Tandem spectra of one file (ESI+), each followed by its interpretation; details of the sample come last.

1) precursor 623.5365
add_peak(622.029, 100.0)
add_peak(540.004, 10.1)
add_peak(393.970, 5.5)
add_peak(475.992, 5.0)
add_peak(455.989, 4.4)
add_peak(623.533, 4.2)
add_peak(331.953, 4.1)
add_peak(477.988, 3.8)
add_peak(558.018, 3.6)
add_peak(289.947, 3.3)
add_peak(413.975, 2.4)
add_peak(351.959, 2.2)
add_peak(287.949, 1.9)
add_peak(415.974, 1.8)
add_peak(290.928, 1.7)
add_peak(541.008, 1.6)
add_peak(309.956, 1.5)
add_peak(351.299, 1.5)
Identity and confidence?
Not annotated. It comes off at 7.2 min.

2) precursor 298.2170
add_peak(298.218, 100.0) [precursor]
add_peak(184.077, 36.3) [C12H10NO+]
add_peak(159.069, 28.7)
add_peak(172.077, 21.1) [C11H10NO+]
add_peak(185.083, 15.3)
add_peak(186.091, 6.5) [C12H12NO+]
add_peak(168.081, 4.6)
add_peak(198.093, 4.6) [C13H12NO+]
add_peak(173.083, 3.6)
add_peak(160.075, 3.1)
add_peak(158.062, 1.5) [C10H8NO+]
add_peak(199.096, 1.3)
add_peak(214.125, 1.2) [C14H16NO+ (C6H12 lost)]
add_peak(183.069, 0.8)
add_peak(228.139, 0.7) [C15H18NO+ (C5H10 lost)]
add_peak(200.109, 0.7) [C13H14NO+ (C7H14 lost)]
add_peak(167.076, 0.7)
add_peak(212.108, 0.6)
Identity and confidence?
[M+H]+ of C20H27NO; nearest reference CCCCCCCCC=CCc1cc(=O)c2ccccc2[nH]1, or a close isomer. Chain isomers are possible. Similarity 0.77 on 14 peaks. It comes off at 5.6 min.

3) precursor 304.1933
add_peak(286.181, 100.0) [C18H24NO2+ (H2O lost)]
add_peak(304.192, 33.7) [precursor]
add_peak(287.184, 17.6)
add_peak(159.068, 10.9)
add_peak(198.093, 10.7)
add_peak(184.076, 7.7)
add_peak(158.061, 4.1) [C10H8NO+]
add_peak(183.069, 3.0)
add_peak(212.108, 2.7)
add_peak(172.076, 2.4)
add_peak(160.075, 2.3)
add_peak(185.082, 2.2)
add_peak(162.056, 2.0)
add_peak(240.141, 1.8)
add_peak(199.096, 1.7)
add_peak(288.185, 1.7)
add_peak(226.124, 1.6)
add_peak(176.071, 1.6)
What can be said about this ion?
The ion is C18H26NO3+. Likely class: Quinolines and derivatives. Confidence 0.97. It comes off at 4.1 min.

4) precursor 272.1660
add_peak(272.165, 100.0) [precursor]
add_peak(198.094, 26.9) [C13H12NO+ (C4H10O lost)]
add_peak(184.077, 22.7) [C12H10NO+ (C5H12O lost)]
add_peak(172.077, 15.2) [C11H10NO+]
add_peak(183.070, 13.5)
add_peak(212.110, 12.8) [C14H14NO+ (C3H8O lost)]
add_peak(159.071, 12.3)
add_peak(158.062, 8.1) [C10H8NO+]
add_peak(173.078, 5.2)
add_peak(197.084, 4.9)
add_peak(199.095, 4.7)
add_peak(185.083, 4.5)
add_peak(240.139, 4.5) [C16H18NO+ (CH4O lost)]
add_peak(196.074, 3.7)
add_peak(160.070, 3.2)
add_peak(213.112, 3.0)
add_peak(162.057, 2.8) [C9H8NO2+]
add_peak(226.124, 2.8) [C15H16NO+ (C2H6O lost)]
What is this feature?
Ion C17H22NO2+, likely [M+H]+ of C17H21NO2; structure open. Likely class: Quinolines and derivatives. Confidence 0.94. It comes off at 4.3 min.
Structure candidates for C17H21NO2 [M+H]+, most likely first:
  HMHQ-N-oxide:db, CCCCC=CCc1c(C)c(O)c2ccccc2[n+]1[O-] (18%)
  CCCCCCC=Cc1cc(=O)c2ccccc2n1O (in silico) (14%)
  other (68%)

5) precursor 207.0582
add_peak(179.062, 100.0) [C12H7N2+ (CO lost)]
add_peak(152.051, 43.1) [C11H6N+ (C2HNO lost)]
add_peak(180.061, 28.3)
add_peak(153.046, 28.2)
add_peak(170.061, 19.9)
add_peak(171.060, 12.0)
add_peak(207.059, 7.1)
add_peak(151.043, 7.0)
add_peak(197.075, 5.3)
Annotation?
The ion is C13H7N2O+. Confidence 1.00. It comes off at 3.4 min.
Structure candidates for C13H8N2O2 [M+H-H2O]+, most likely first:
  phenazine-1-carboxylic acid, O=C(O)c1cccc2nc3ccccc3nc12 (30%)
  other (70%)

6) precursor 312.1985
add_peak(312.197, 100.0) [precursor]
add_peak(184.077, 57.5) [C12H10NO+]
add_peak(196.077, 25.4) [C13H10NO+]
add_peak(159.069, 23.6)
add_peak(210.092, 15.8) [C14H12NO+]
add_peak(224.108, 13.4) [C15H14NO+ (C5H12O lost)]
add_peak(158.062, 12.5) [C10H8NO+]
add_peak(185.081, 9.5)
add_peak(183.069, 8.6)
add_peak(238.123, 7.3) [C16H16NO+ (C4H10O lost)]
add_peak(172.077, 7.1) [C11H10NO+]
add_peak(162.056, 6.6) [C9H8NO2+]
add_peak(198.092, 6.2) [C13H12NO+]
add_peak(209.085, 5.4)
add_peak(197.081, 4.3)
add_peak(160.074, 3.5)
add_peak(294.188, 3.0) [C20H24NO+ (H2O lost)]
add_peak(222.092, 2.9)
Identity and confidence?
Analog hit: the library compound | CCCCCC=CCc1c(C)c(O)c2ccccc2[n+]1[O-] | [M+H]+ | delta +26.0157 | +C2H2. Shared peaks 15, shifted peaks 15. Formula C20H25NO2, [M+H]+. Most simply C2H2 more (two carbons and a double bond), position undetermined. The link is tentative. It comes off at 5.1 min.

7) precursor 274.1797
add_peak(274.180, 100.0) [precursor]
add_peak(159.068, 45.8)
add_peak(186.091, 22.4) [C12H12NO+ (C5H12O lost)]
add_peak(272.165, 15.3)
add_peak(172.076, 13.7) [C11H10NO+]
add_peak(158.061, 8.4) [C10H8NO+]
add_peak(162.056, 7.0) [C9H8NO2+]
add_peak(160.071, 6.1)
add_peak(184.075, 5.5)
add_peak(198.092, 5.2)
add_peak(175.062, 4.5)
add_peak(200.108, 4.0) [C13H14NO+ (C4H10O lost)]
add_peak(214.124, 3.9) [C14H16NO+ (C3H8O lost)]
add_peak(173.077, 3.8)
add_peak(256.167, 2.6)
add_peak(187.096, 2.4)
add_peak(176.069, 2.2)
add_peak(226.122, 1.9) [C15H16NO+ (C2H8O lost)]
Best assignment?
Ion C17H24NO2+, likely [M+H]+ of C17H23NO2; structure open. Likely class: Quinolines and derivatives. Confidence 0.95. It comes off at 4.4 min.
Structure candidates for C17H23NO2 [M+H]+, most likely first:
  2-n-octyl-4-hydroxyquinoline N-oxide, CCCCCCCCc1cc(O)c2ccccc2[n+]1[O-] (48%)
  2-heptyl-1-methoxy-4(1H)-quinolinone, CCCCCCCc1cc(=O)c2ccccc2n1OC (5%)
  other (47%)

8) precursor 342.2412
add_peak(342.244, 100.0) [precursor]
add_peak(159.069, 15.4)
add_peak(172.076, 9.1) [C11H10NO+]
add_peak(324.233, 7.8) [C22H30NO+ (H2O lost)]
add_peak(186.091, 4.7) [C12H12NO+]
add_peak(158.061, 4.4) [C10H8NO+]
add_peak(175.064, 3.7)
add_peak(200.108, 3.1) [C13H14NO+]
add_peak(244.134, 2.8) [C15H18NO2+ (C7H14 lost)]
add_peak(160.074, 2.3)
add_peak(173.082, 2.0)
add_peak(198.093, 1.8) [C13H12NO+]
add_peak(162.056, 1.7) [C9H8NO2+]
add_peak(325.236, 1.6)
add_peak(188.071, 1.4) [C11H10NO2+]
add_peak(254.156, 1.4) [C17H20NO+ (C5H12O lost)]
add_peak(184.077, 1.3) [C12H10NO+]
add_peak(176.070, 1.3) [C10H10NO2+]
What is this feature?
Ion C22H32NO2+, likely [M+H]+ of C22H31NO2; structure open. Likely class: Quinolines and derivatives. Confidence 0.98. It comes off at 5.8 min.

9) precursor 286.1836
add_peak(286.184, 100.0) [precursor]
add_peak(184.078, 26.9) [C12H10NO+]
add_peak(198.094, 19.8) [C13H12NO+ (C5H12O lost)]
add_peak(183.070, 16.3)
add_peak(158.061, 8.0) [C10H8NO+]
add_peak(159.069, 6.4)
add_peak(240.140, 5.2) [C16H18NO+ (C2H6O lost)]
add_peak(212.108, 4.9) [C14H14NO+ (C4H10O lost)]
add_peak(185.082, 4.4)
add_peak(172.076, 4.3) [C11H10NO+]
add_peak(226.125, 4.1) [C15H16NO+ (C3H8O lost)]
add_peak(199.096, 4.0)
add_peak(156.081, 3.3) [C11H10N+]
add_peak(186.062, 2.7)
add_peak(268.171, 1.8) [C18H22NO+ (H2O lost)]
add_peak(162.056, 1.8) [C9H8NO2+]
add_peak(196.077, 1.6)
add_peak(146.059, 1.4) [C9H8NO+]
Annotation?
Ion C18H24NO2+, likely [M+H]+ of C18H23NO2; structure open. Likely class: Quinolines and derivatives. Confidence 0.96. It comes off at 4.8 min.
Structure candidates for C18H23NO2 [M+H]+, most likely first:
  1-hydroxy-2-(non-1-en-1-yl)quinolin-4-one, CCCCCCCC=Cc1cc(=O)c2ccccc2n1O (49%)
  CCCCCC=CCc1c(C)c(O)c2ccccc2[n+]1[O-] (16%)
  3-hydroxy-2-non-1-enyl-3H-quinolin-4-one, CCCCCCCC=CC1=Nc2ccccc2C(=O)C1O (4%)
  other (31%)

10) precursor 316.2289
add_peak(316.230, 100.0) [precursor]
add_peak(159.070, 23.1)
add_peak(186.093, 11.5) [C12H12NO+]
add_peak(172.077, 6.5) [C11H10NO+]
add_peak(162.057, 4.0) [C9H8NO2+]
add_peak(314.213, 3.8)
add_peak(158.062, 3.4) [C10H8NO+]
add_peak(160.073, 3.4)
add_peak(298.218, 3.0) [C20H28NO+ (H2O lost)]
add_peak(175.065, 2.4)
add_peak(214.124, 1.7) [C14H16NO+]
add_peak(187.094, 1.5)
add_peak(173.082, 1.4)
add_peak(200.109, 1.3) [C13H14NO+]
add_peak(188.073, 1.2) [C11H10NO2+]
add_peak(176.072, 1.0) [C10H10NO2+]
add_peak(228.140, 0.7)
add_peak(242.156, 0.6)
Best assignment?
Ion C20H30NO2+, likely [M+H]+ of C20H29NO2; structure open. Likely class: Quinolines and derivatives. Confidence 0.99. It comes off at 5.6 min.
Structure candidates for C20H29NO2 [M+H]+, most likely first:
  CCCCCCCCCCCc1cc(O)c2ccccc2[n+]1[O-] (in silico) (13%)
  other (87%)

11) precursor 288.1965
add_peak(288.197, 100.0) [precursor]
add_peak(286.182, 42.3)
add_peak(175.064, 23.6)
add_peak(159.069, 21.7)
add_peak(186.067, 11.8)
add_peak(146.060, 6.9) [C9H8NO+]
add_peak(188.071, 6.9) [C11H10NO2+]
add_peak(172.076, 6.1) [C11H10NO+]
add_peak(198.092, 6.1)
add_peak(184.076, 5.3)
add_peak(162.056, 4.4) [C9H8NO2+]
add_peak(176.069, 3.9)
add_peak(158.061, 3.8)
add_peak(160.071, 3.8)
add_peak(147.067, 3.3)
add_peak(183.070, 2.8)
add_peak(187.067, 2.6)
add_peak(174.056, 2.3) [C10H8NO2+]
What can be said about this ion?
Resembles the [M+H]+ spectrum of HMNQ (CCCCCCCCCc1[nH]c2ccccc2c(=O)c1C, m/z 286.2165); the precursor differs by +O -CH2. (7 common, 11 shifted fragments) Likely C18H25NO2, observed as [M+H]+. The scaffold is a hypothesis. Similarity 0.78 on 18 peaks. It comes off at 5.1 min.

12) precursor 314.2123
add_peak(314.214, 100.0) [precursor]
add_peak(175.064, 38.3)
add_peak(186.058, 19.7) [C11H8NO2+]
add_peak(188.072, 17.5) [C11H10NO2+]
add_peak(146.063, 9.3) [C9H8NO+]
add_peak(312.200, 8.3)
add_peak(189.079, 5.7)
add_peak(176.068, 4.9)
add_peak(147.069, 4.6)
add_peak(174.056, 3.8) [C10H8NO2+]
add_peak(202.090, 3.2)
add_peak(187.067, 2.3)
add_peak(200.073, 2.2) [C12H10NO2+]
Which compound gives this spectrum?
Ion C20H28NO2+, likely [M+H]+ of C20H27NO2; structure open. Likely class: Quinolines and derivatives. Confidence 0.96. It comes off at 7.4 min.
Structure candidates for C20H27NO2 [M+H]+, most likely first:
  CCCCCCCCC=CCc1[nH]c2ccccc2c(=O)c1O (in silico) (15%)
  1-hydroxy-2-[(Z)-undec-4-enyl]quinolin-4-one, CCCCCCC=CCCCc1cc(=O)c2ccccc2n1O (8%)
  other (77%)

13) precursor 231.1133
add_peak(214.087, 100.0) [C13H12NO2+ (NH3 lost)]
add_peak(215.091, 21.8)
add_peak(167.074, 20.9)
add_peak(168.078, 14.9)
add_peak(174.055, 12.8) [C10H8NO2+ (C3H7N lost)]
add_peak(196.077, 12.6) [C13H10NO+ (H2O + NH3 lost)]
add_peak(231.113, 12.4) [precursor]
add_peak(170.064, 11.0)
add_peak(158.064, 9.9)
add_peak(199.064, 9.1)
add_peak(186.090, 9.0) [C12H12NO+ (CH3NO lost)]
add_peak(188.074, 7.6)
add_peak(143.072, 5.7)
add_peak(197.081, 4.5)
add_peak(198.060, 3.9)
add_peak(202.089, 3.8)
add_peak(213.106, 3.5)
add_peak(146.024, 3.1)
Best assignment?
Ion C13H15N2O2+, likely [M+H]+ of C13H14N2O2; structure open. Confidence 0.96. It comes off at 1.7 min.

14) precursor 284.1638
add_peak(159.069, 100.0)
add_peak(172.076, 65.3) [C11H10NO+]
add_peak(210.092, 62.5) [C14H12NO+ (C4H10O lost)]
add_peak(196.077, 58.8) [C13H10NO+ (C5H12O lost)]
add_peak(158.060, 39.5) [C10H8NO+]
add_peak(284.166, 33.9) [precursor]
add_peak(184.077, 32.4) [C12H10NO+]
add_peak(224.109, 18.9) [C15H14NO+ (C3H8O lost)]
add_peak(183.069, 15.4)
add_peak(162.056, 15.2) [C9H8NO2+]
add_peak(198.092, 14.6) [C13H12NO+ (C5H10O lost)]
add_peak(268.170, 13.7)
add_peak(212.106, 13.2) [C14H14NO+ (C4H8O lost)]
add_peak(200.073, 13.0) [C12H10NO2+ (C6H12 lost)]
add_peak(175.064, 12.4)
add_peak(160.074, 11.1)
add_peak(188.071, 10.5) [C11H10NO2+ (C7H12 lost)]
add_peak(197.078, 10.4)
Identity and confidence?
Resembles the [M+H]+ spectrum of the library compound (CCCCCC=CCc1c(C)c(O)c2ccccc2[n+]1[O-], m/z 286.1802); the precursor differs by -H2. (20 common, 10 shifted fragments) Ion C18H22NO2+, neutral C18H21NO2. Suggests two fewer hydrogens (one more ring or double bond). The scaffold is a hypothesis. It comes off at 4.5 min.

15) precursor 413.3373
add_peak(413.336, 100.0) [precursor]
add_peak(377.316, 82.6) [C23H41N2O2+ (2 H2O lost)]
add_peak(395.327, 81.5) [C23H43N2O3+ (H2O lost)]
add_peak(396.314, 76.3) [C23H42NO4+ (NH3 lost)]
add_peak(378.306, 66.0) [C23H40NO3+ (H2O + NH3 lost)]
add_peak(359.307, 34.2) [C23H39N2O+ (3 H2O lost)]
add_peak(379.305, 26.5)
add_peak(397.316, 17.0)
add_peak(331.311, 13.4) [C22H39N2+ (CH6O4 lost)]
add_peak(263.240, 13.3) [C18H31O+]
add_peak(360.308, 11.6)
add_peak(335.308, 6.6) [C21H39N2O+ (C2H6O3 lost)]
add_peak(336.295, 5.9) [C21H38NO2+ (C2H7NO2 lost)]
add_peak(332.299, 5.9) [C22H38NO+ (CH7NO3 lost)]
What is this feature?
Ion C23H45N2O4+, likely [M+H]+ of C23H44N2O4; structure open. Likely class: Carboxylic acids and derivatives. Confidence 0.95. It comes off at 4.9 min.

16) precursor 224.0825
add_peak(179.062, 100.0) [C12H7N2+ (CH3NO lost)]
add_peak(207.055, 56.3) [C13H7N2O+ (NH3 lost)]
add_peak(180.064, 16.2)
add_peak(152.050, 14.9) [C11H6N+ (C2H4N2O lost)]
add_peak(224.084, 12.3) [precursor]
add_peak(181.076, 10.1)
add_peak(153.049, 9.5)
add_peak(197.072, 9.5) [C12H9N2O+ (HCN lost)]
add_peak(171.059, 8.9)
add_peak(208.066, 7.8)
What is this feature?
Putatively phenazine-1-carboxamide (C13H9N3O, [M+H]+): NC(=O)c1cccc2nc3ccccc3nc12. Class: Organoheterocyclic compounds / Diazanaphthalenes. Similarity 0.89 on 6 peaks. It comes off at 3.1 min.

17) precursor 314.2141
add_peak(314.214, 100.0) [precursor]
add_peak(159.069, 25.6)
add_peak(172.076, 17.6) [C11H10NO+]
add_peak(158.061, 12.1) [C10H8NO+]
add_peak(296.202, 9.4) [C20H26NO+ (H2O lost)]
add_peak(210.093, 5.4)
add_peak(175.064, 5.4)
add_peak(184.076, 5.1) [C12H10NO+]
add_peak(160.074, 5.1)
add_peak(196.077, 4.9)
add_peak(198.092, 4.7) [C13H12NO+]
add_peak(312.197, 4.2)
add_peak(212.108, 4.2) [C14H14NO+]
add_peak(216.103, 4.0) [C13H14NO2+ (C7H14 lost)]
add_peak(186.091, 3.7) [C12H12NO+]
add_peak(162.056, 3.6) [C9H8NO2+]
add_peak(183.069, 3.5)
add_peak(176.072, 3.3) [C10H10NO2+]
Annotation?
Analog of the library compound (CCCCCC=CCc1c(C)c(O)c2ccccc2[n+]1[O-]); mass difference +28.0313, +C2H4. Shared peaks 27, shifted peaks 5. Formula C20H27NO2, [M+H]+. The scaffold is a hypothesis. It comes off at 5.3 min.

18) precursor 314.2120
add_peak(314.213, 100.0) [precursor]
add_peak(175.064, 34.9)
add_peak(188.071, 23.9) [C11H10NO2+]
add_peak(146.061, 10.9) [C9H8NO+]
add_peak(189.078, 7.2)
add_peak(312.196, 6.2)
add_peak(176.068, 6.1)
add_peak(186.056, 5.5) [C11H8NO2+]
add_peak(174.055, 5.2) [C10H8NO2+]
add_peak(202.087, 4.7) [C12H12NO2+]
add_peak(147.067, 3.8)
add_peak(200.070, 2.1) [C12H10NO2+]
add_peak(159.070, 1.8)
add_peak(158.062, 1.8) [C10H8NO+]
add_peak(184.074, 1.5)
add_peak(216.103, 1.3)
add_peak(199.067, 1.2)
add_peak(240.135, 1.0)
Annotation?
Ion C20H28NO2+, likely [M+H]+ of C20H27NO2; structure open. Likely class: Quinolines and derivatives. Confidence 0.97. It comes off at 6.3 min.
Structure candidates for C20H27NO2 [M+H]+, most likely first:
  1-hydroxy-2-[(Z)-undec-4-enyl]quinolin-4-one, CCCCCCC=CCCCc1cc(=O)c2ccccc2n1O (11%)
  CCCCCCC=CCCCc1[nH]c2ccccc2c(=O)c1O (in silico) (3%)
  other (86%)

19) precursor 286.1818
add_peak(286.182, 100.0) [precursor]
add_peak(186.057, 59.2) [C11H8NO2+]
add_peak(175.064, 34.1)
add_peak(188.071, 13.3) [C11H10NO2+ (C7H14 lost)]
add_peak(146.061, 8.3) [C9H8NO+]
add_peak(187.060, 6.2)
add_peak(200.072, 5.4) [C12H10NO2+ (C6H14 lost)]
add_peak(147.068, 4.5)
add_peak(202.088, 4.1) [C12H12NO2+ (C6H12 lost)]
add_peak(176.070, 3.3)
add_peak(189.078, 2.9)
add_peak(174.056, 2.0)
add_peak(214.089, 1.2)
add_peak(201.077, 1.0)
add_peak(158.062, 1.0)
add_peak(184.076, 1.0)
add_peak(159.065, 0.8)
add_peak(198.092, 0.8)
Which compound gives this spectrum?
Ion C18H24NO2+, likely [M+H]+ of C18H23NO2; structure open. Likely class: Quinolines and derivatives. Confidence 0.97. It comes off at 5.8 min.
Structure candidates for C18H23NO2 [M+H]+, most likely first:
  1-hydroxy-2-(non-1-en-1-yl)quinolin-4-one, CCCCCCCC=Cc1cc(=O)c2ccccc2n1O (30%)
  CCCCCCCC=Cc1[nH]c2ccccc2c(=O)c1O (in silico) (12%)
  other (58%)

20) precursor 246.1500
add_peak(246.150, 100.0) [precursor]
add_peak(159.069, 55.2)
add_peak(186.092, 41.4) [C12H12NO+ (C3H8O lost)]
add_peak(172.076, 21.9) [C11H10NO+ (C4H10O lost)]
add_peak(158.060, 11.9) [C10H8NO+ (C5H12O lost)]
add_peak(162.056, 7.6) [C9H8NO2+ (C6H12 lost)]
add_peak(160.072, 6.6)
add_peak(187.095, 6.3)
add_peak(176.070, 3.2) [C10H10NO2+ (C5H10 lost)]
add_peak(173.083, 2.6)
add_peak(200.108, 2.3) [C13H14NO+ (C2H6O lost)]
add_peak(144.045, 1.9)
add_peak(175.064, 1.7)
add_peak(214.125, 1.4)
add_peak(228.139, 1.2)
add_peak(184.075, 1.0)
add_peak(130.062, 0.8)
add_peak(145.050, 0.8)
Which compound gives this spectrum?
Ion C15H20NO2+, likely [M+H]+ of C15H19NO2; structure open. Likely class: Quinolines and derivatives. Confidence 0.99. It comes off at 3.8 min.
Structure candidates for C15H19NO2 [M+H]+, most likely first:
  2-hexyl-1-hydroxyquinolin-4-one, CCCCCCc1cc(=O)c2ccccc2n1O (47%)
  other (53%)

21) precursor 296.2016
add_peak(172.077, 100.0) [C11H10NO+]
add_peak(159.069, 80.0)
add_peak(173.083, 16.8)
add_peak(296.202, 12.4) [precursor]
add_peak(198.092, 11.3) [C13H12NO+ (C7H14 lost)]
add_peak(184.077, 9.0) [C12H10NO+]
add_peak(160.074, 8.9)
add_peak(186.091, 8.7) [C12H12NO+]
add_peak(158.062, 5.7) [C10H8NO+]
add_peak(210.093, 4.2) [C14H12NO+ (C6H14 lost)]
add_peak(185.084, 3.3)
add_peak(145.052, 2.6)
add_peak(212.110, 2.5)
add_peak(199.099, 2.5)
add_peak(200.109, 2.1)
add_peak(183.069, 1.9)
add_peak(226.124, 1.8)
add_peak(214.124, 1.7)
Identity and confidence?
The ion is C20H26NO+. Likely class: Quinolines and derivatives. Confidence 0.99. It comes off at 5.2 min.

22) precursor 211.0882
add_peak(168.069, 100.0)
add_peak(211.087, 68.6) [precursor]
add_peak(196.064, 32.4)
add_peak(183.092, 20.6) [C12H11N2+ (CO lost)]
add_peak(169.072, 12.6)
add_peak(197.067, 5.0)
add_peak(182.084, 4.8)
add_peak(181.077, 4.3) [C12H9N2+ (CH2O lost)]
add_peak(184.095, 3.3)
add_peak(167.062, 2.6) [C11H7N2+ (C2H4O lost)]
add_peak(192.069, 1.5)
add_peak(140.051, 1.3) [C10H6N+ (C3H5NO lost)]
add_peak(193.079, 1.3) [C13H9N2+ (H2O lost)]
add_peak(141.058, 1.3)
Annotation?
Level 2: Pyocyanin | C13H10N2O | [M+H]+ | Cn1c2cccc(=O)c-2nc2ccccc21. Compound class: Organoheterocyclic compounds / Diazanaphthalenes. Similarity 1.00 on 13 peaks. It comes off at 1.2 min.

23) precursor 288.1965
add_peak(270.188, 100.0) [C18H24NO+ (H2O lost)]
add_peak(288.197, 23.4) [precursor]
add_peak(159.069, 23.2)
add_peak(271.191, 14.4)
add_peak(172.076, 7.8) [C11H10NO+]
add_peak(184.077, 6.7)
add_peak(198.093, 5.9)
add_peak(160.074, 4.8)
add_peak(199.100, 2.9)
add_peak(185.080, 2.4)
add_peak(286.180, 2.2)
add_peak(173.080, 1.8)
add_peak(272.193, 1.7)
add_peak(175.062, 1.6)
add_peak(158.063, 1.4)
add_peak(186.085, 1.3)
add_peak(200.105, 1.1)
add_peak(168.078, 1.0)
Annotation?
The ion is C18H26NO2+. Likely class: Quinolines and derivatives. Confidence 1.00. It comes off at 3.9 min.

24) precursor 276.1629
add_peak(258.150, 100.0) [C16H20NO2+ (H2O lost)]
add_peak(159.068, 41.5)
add_peak(276.160, 22.4) [precursor]
add_peak(186.091, 21.0) [C12H12NO+ (C4H10O2 lost)]
add_peak(172.077, 18.3) [C11H10NO+]
add_peak(158.063, 14.6)
add_peak(259.154, 13.0)
add_peak(184.078, 9.5)
add_peak(176.074, 8.4) [C10H10NO2+]
add_peak(198.093, 7.9) [C13H12NO+ (C3H10O2 lost)]
add_peak(175.064, 6.9)
add_peak(240.136, 6.5)
add_peak(212.109, 6.2) [C14H14NO+ (C2H8O2 lost)]
add_peak(160.072, 5.1)
add_peak(162.058, 5.0)
add_peak(183.072, 4.8)
add_peak(210.091, 4.7) [C14H12NO+ (C2H10O2 lost)]
add_peak(196.074, 3.4)
Which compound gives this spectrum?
Ion C16H22NO3+, likely [M+H]+ of C16H21NO3; structure open. Likely class: Quinolines and derivatives. Confidence 0.93. It comes off at 2.7 min.

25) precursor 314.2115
add_peak(314.212, 100.0) [precursor]
add_peak(175.064, 41.2)
add_peak(188.072, 21.7) [C11H10NO2+]
add_peak(146.061, 12.7) [C9H8NO+]
add_peak(189.077, 7.4)
add_peak(176.068, 6.6)
add_peak(147.068, 6.2)
add_peak(174.055, 5.9) [C10H8NO2+]
add_peak(159.068, 4.9)
add_peak(312.198, 4.8)
add_peak(202.089, 3.2) [C12H12NO2+]
add_peak(170.098, 3.0)
add_peak(186.059, 2.9)
add_peak(162.056, 2.3)
add_peak(200.078, 1.6)
add_peak(160.075, 1.3)
add_peak(184.077, 1.3) [C12H10NO+]
add_peak(158.062, 1.3)
What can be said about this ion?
Level 3: related to the [M+H]+ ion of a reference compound, CCCCCCCCC=CCc1[nH]c2ccccc2c(=O)c1C, with +O -CH2 (+1.9793 Da). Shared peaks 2, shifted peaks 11. That gives C20H27NO2 ([M+H]+). Treat the relationship as a lead only. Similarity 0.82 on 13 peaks. It comes off at 5.8 min.

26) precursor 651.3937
add_peak(153.128, 100.0) [C10H17O+]
add_peak(239.092, 75.0) [C12H15O5+]
add_peak(293.124, 60.0) [C12H21O8+]
add_peak(275.112, 44.7) [C12H19O7+]
add_peak(171.140, 32.8) [C10H19O2+]
add_peak(359.280, 30.4) [C20H39O5+]
add_peak(257.102, 28.8) [C12H17O6+]
add_peak(135.117, 23.4) [C10H15+]
add_peak(341.270, 22.5) [C20H37O4+]
add_peak(153.055, 21.4) [C8H9O3+]
add_peak(171.067, 14.7) [C8H11O4+]
add_peak(154.131, 14.7)
add_peak(213.076, 11.1) [C10H13O5+]
add_peak(294.126, 10.9)
add_peak(221.081, 9.7) [C12H13O4+]
add_peak(201.079, 9.4) [C9H13O5+]
add_peak(240.095, 9.2)
add_peak(360.282, 8.2)
Annotation?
Ion C32H59O13+, likely [M+H]+ of C32H58O13; structure open. Likely class: Fatty Acyls. Confidence 0.96. It comes off at 5.5 min.
Structure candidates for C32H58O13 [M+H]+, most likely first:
  Rha-Rha-C10-C10, CCCCCCCC(CC(=O)O)OC(=O)CC(CCCCCCC)OC1OC(C)C(O)C(O)C1OC1OC(C)C(O)C(O)C1O (49%)
  CCCCCCCC(CC(=O)O)OC(=O)CC(CCCCCCC)OC1OC(C)C(O)C(OC2OC(C)C(O)C(O)C2O)C1O (8%)
  other (43%)

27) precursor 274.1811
add_peak(274.180, 100.0) [precursor]
add_peak(175.063, 38.8)
add_peak(272.199, 12.1)
add_peak(188.073, 10.3) [C11H10NO2+ (C6H14 lost)]
add_peak(176.067, 5.6)
add_peak(146.059, 5.3) [C9H8NO+]
add_peak(147.068, 5.1)
add_peak(186.060, 4.4)
add_peak(202.089, 3.5) [C12H12NO2+ (C5H12 lost)]
add_peak(172.076, 3.2) [C11H10NO+]
add_peak(159.069, 2.7)
add_peak(189.077, 2.2)
add_peak(174.056, 1.0)
add_peak(200.076, 1.0)
add_peak(173.077, 0.9)
add_peak(230.123, 0.8)
add_peak(160.066, 0.8)
Identity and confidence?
Ion C17H24NO2+, likely [M+H]+ of C17H23NO2; structure open. Likely class: Quinolines and derivatives. Confidence 0.99. It comes off at 5.1 min.
Structure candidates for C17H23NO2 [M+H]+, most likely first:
  1-hydroxy-2-octylquinolin-4-one, CCCCCCCCc1cc(=O)c2ccccc2n1O (11%)
  3-hydroxy-2-octyl-1H-quinolin-4-one, CCCCCCCCc1nc2ccccc2c(O)c1O (in silico) (11%)
  2-heptyl-1-methoxy-4(1H)-quinolinone, CCCCCCCc1cc(=O)c2ccccc2n1OC (7%)
  CCCCCCCc1[nH]c2ccccc2c(=O)c1OC (in silico) (3%)
  other (68%)

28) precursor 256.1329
add_peak(198.092, 100.0) [C13H12NO+ (C3H6O lost)]
add_peak(184.076, 91.5) [C12H10NO+ (C4H8O lost)]
add_peak(183.069, 73.1)
add_peak(159.068, 24.6)
add_peak(158.062, 23.7) [C10H8NO+ (C6H10O lost)]
add_peak(156.082, 19.0) [C11H10N+]
add_peak(172.075, 18.6) [C11H10NO+ (C5H8O lost)]
add_peak(212.110, 13.1) [C14H14NO+ (C2H4O lost)]
add_peak(185.083, 10.4)
add_peak(199.096, 10.0)
add_peak(197.085, 9.7)
add_peak(154.066, 9.5) [C11H8N+]
add_peak(196.078, 8.9) [C13H10NO+ (C3H8O lost)]
add_peak(186.059, 7.6)
add_peak(162.055, 7.5) [C9H8NO2+ (C7H10 lost)]
add_peak(167.070, 7.2)
add_peak(170.057, 6.9)
add_peak(146.059, 5.9) [C9H8NO+]
Identity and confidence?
Formula C16H17NO2 ([M+H]+), rings plus double bonds: 9. No structure assigned. It comes off at 3.9 min.

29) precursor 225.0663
add_peak(179.062, 100.0) [C12H7N2+ (CH2O2 lost)]
add_peak(207.056, 43.6) [C13H7N2O+ (H2O lost)]
add_peak(180.065, 17.4)
add_peak(152.051, 7.3) [C11H6N+ (C2H3NO2 lost)]
add_peak(225.067, 7.1) [precursor]
add_peak(197.074, 6.6) [C12H9N2O+ (CO lost)]
add_peak(171.057, 4.7) [C10H7N2O+ (C3H2O lost)]
What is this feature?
C13H8N2O2, seen as [M+H]+; assigned to phenazine-1-carboxylic acid, O=C(O)c1cccc2nc3ccccc3nc12. Likely class: Diazanaphthalenes. Confidence 0.95. It comes off at 4.0 min.
Structure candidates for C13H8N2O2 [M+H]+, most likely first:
  phenazine-1-carboxylic acid, O=C(O)c1cccc2nc3ccccc3nc12 (95%)
  other (5%)

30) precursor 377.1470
add_peak(243.091, 100.0) [C12H11N4O2+ (*n1c2nc(=O)[nH]c(=O)c-2nc2cc(C)c(C)cc21)]
add_peak(377.149, 79.4) [precursor]
add_peak(172.087, 20.0) [C10H10N3+]
add_peak(244.090, 16.2) [C16H10N3+]
add_peak(216.080, 8.9)
add_peak(359.135, 8.0) [C17H19N4O5+ (H2O lost)]
add_peak(198.069, 5.1)
add_peak(199.077, 4.4) [C13H11O2+]
add_peak(200.075, 3.8)
add_peak(217.100, 3.4)
add_peak(197.084, 3.1)
add_peak(303.119, 3.1)
add_peak(313.112, 3.0)
add_peak(170.072, 3.0)
add_peak(246.084, 2.9)
Best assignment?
C17H20N4O6, seen as [M+H]+; assigned to Riboflavin, Cc1cc2nc3c(=O)[nH]c(=O)nc-3n(CC(O)C(O)C(O)CO)c2cc1C. Likely class: Pteridines and derivatives. Confidence 0.94. It comes off at 1.9 min.
Structure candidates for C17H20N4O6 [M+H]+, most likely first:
  Riboflavin, Cc1cc2nc3c(=O)[nH]c(=O)nc-3n(CC(O)C(O)C(O)CO)c2cc1C (94%)
  other (6%)

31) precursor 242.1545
add_peak(242.155, 100.0) [precursor]
add_peak(159.069, 40.9)
add_peak(184.075, 19.2) [C12H10NO+ (C4H10 lost)]
add_peak(198.094, 13.1) [C13H12NO+ (C3H8 lost)]
add_peak(172.076, 11.2) [C11H10NO+ (C5H10 lost)]
add_peak(185.084, 6.8)
add_peak(183.072, 5.7)
add_peak(160.072, 4.5)
add_peak(158.063, 4.2) [C10H8NO+ (C6H12 lost)]
add_peak(168.081, 3.8)
add_peak(173.076, 3.7)
add_peak(186.091, 2.8) [C12H12NO+ (C4H8 lost)]
What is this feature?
Level 3: C16H19NO | [M+H]+ | 2-(hept-2-en-1-yl)quinolin-4(1H)-one or isomer | CCCCC=CCc1cc(=O)c2ccccc2[nH]1. Class: Organoheterocyclic compounds > Quinolines and derivatives. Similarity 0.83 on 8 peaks. It comes off at 4.0 min.

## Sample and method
Listed for the study as a whole: Streptomyces cattleya RLe1, Streptomyces mobaraensis RLe3, Streptomyces albospinus RLe7, Streptomyces sp. RLe9
Instrument: micrOTOF-Q II
Preparation in this study: Cultures extracted with MeOH/ACN; LC-MS/MS on micrOTOF-Q II.
Treatment: co-culture with Pseudomonas aeruginosa PAO1
Extract: MeOH/ACN
Material: culture extract
Study: Endophytic actinobacteria L ericoides interacting with Pathogens Bs3610 and PAO1
Tags: Lychnophora ericoides, Actinobacteria, Endophytes, Streptomyces, Kitasatospora, Bacillus subtilis 3610
MassIVE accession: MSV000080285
